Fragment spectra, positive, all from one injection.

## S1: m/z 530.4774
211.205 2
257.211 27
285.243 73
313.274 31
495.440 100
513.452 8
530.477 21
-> DG 28:0, C31H60O5, [M+NH4]+; diacylglycerol by its class-specific fragments. Only the total of carbons and double bonds is known. Elutes at 6.7 min.

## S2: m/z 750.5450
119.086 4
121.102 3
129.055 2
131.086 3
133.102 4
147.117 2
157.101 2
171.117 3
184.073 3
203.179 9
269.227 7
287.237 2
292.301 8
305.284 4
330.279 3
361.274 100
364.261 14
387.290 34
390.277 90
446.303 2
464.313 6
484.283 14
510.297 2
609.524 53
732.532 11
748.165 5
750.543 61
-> Likely formula C43H76NO7P ([M+H]+, ion C43H77NO7P+). Likely class: Glycerophospholipids. Estimated probability 0.98. Elutes at 6.7 min.

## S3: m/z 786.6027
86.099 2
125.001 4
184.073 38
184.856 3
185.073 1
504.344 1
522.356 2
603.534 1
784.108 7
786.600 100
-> Main product ions: 522.356 C26H53NO7P+, 184.073 C5H15NO4P+, 125.001 C2H6O4P+. [M+H]+ of PC 36:2, C44H84NO8P (rule-based lipid annotation). Only the total of carbons and double bonds is known. Elutes at 6.7 min.

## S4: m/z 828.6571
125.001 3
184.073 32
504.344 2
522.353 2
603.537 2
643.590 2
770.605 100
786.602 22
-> No annotation. Elutes at 6.7 min.

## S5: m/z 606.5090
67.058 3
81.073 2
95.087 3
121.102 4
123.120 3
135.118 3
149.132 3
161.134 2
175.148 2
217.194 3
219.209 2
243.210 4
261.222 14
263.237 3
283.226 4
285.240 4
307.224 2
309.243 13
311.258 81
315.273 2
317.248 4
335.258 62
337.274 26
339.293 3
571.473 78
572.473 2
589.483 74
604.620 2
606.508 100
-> Main product ions: 589.483 C37H65O5+, 571.473 C37H63O4+, 337.274 C21H37O3+, 335.258 C21H35O3+, 311.258 C19H35O3+, 261.222 C18H29O+. Fragments are those of a diacylglycerol. Mass fits DG 16:1_18:3, C37H64O5, as [M+NH4]+. Double-bond positions are not determined. Elutes at 6.7 min.

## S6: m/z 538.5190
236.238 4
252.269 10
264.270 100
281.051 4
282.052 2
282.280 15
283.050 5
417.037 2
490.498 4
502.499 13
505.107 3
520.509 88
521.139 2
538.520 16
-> Assigned ions: 520.509 C34H66NO2+, 282.280 C18H36NO+, 264.270 C18H34N+. Level 3: Cer 18:1;O2/16:0 | C34H67NO3 | [M+H]+. Double-bond positions are not determined. Elutes at 6.7 min.

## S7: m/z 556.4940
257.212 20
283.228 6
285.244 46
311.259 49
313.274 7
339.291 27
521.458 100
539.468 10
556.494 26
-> Fragments are those of a diacylglycerol. Mass fits DG 30:1, C33H62O5, as [M+NH4]+. Elutes at 6.8 min.

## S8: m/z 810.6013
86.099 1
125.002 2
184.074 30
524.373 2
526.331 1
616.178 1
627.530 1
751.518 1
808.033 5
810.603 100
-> Main product ions: 524.373 C26H55NO7P+, 184.074 C5H15NO4P+. [M+H]+ of PC 38:4, C46H84NO8P (rule-based lipid annotation). Elutes at 6.8 min.

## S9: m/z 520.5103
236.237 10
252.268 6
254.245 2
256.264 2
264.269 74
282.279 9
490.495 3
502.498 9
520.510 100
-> The ion is C34H66NO2+. Likely class: Sphingolipids. Estimated probability 1.00. Possibly an in-source product of S6. Elutes at 6.8 min.

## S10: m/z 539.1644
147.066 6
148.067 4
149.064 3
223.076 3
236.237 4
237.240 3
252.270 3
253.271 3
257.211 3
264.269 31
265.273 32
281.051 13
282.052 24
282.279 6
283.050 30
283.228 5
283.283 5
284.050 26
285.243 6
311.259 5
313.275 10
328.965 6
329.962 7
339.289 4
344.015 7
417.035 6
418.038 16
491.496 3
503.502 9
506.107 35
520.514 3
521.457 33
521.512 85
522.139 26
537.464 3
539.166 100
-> No annotation. Elutes at 6.8 min.

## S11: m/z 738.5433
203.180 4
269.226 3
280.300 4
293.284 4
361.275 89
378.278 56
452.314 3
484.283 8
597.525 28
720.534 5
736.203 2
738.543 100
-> Main product ions: 597.525 C40H69O3+, 361.275 C23H37O3+. Likely formula C42H76NO7P ([M+H]+, ion C42H77NO7P+). Likely class: Glycerophospholipids. Estimated probability 0.99. Elutes at 6.8 min.

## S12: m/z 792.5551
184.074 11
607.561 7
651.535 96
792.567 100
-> The ion is C45H79NO8P+. Likely class: Glycerophospholipids. Estimated probability 0.98. Elutes at 6.8 min.

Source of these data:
Organism or sample type: Homo sapiens
Study design: Lipidomics of subcutaneous white adipose tissue biopsies from patients carrying different hormone-sensitive lipase (HSL) variants. The design compares wild type, heterozygous and knockout HSL carriers.
Material: white subcutaneous adipose tissue
Method: QTOF positive mode
Title: Metabolomics Workbench ST000662 - GNPS - Lipidomics of hormone-sensitive lipase variants
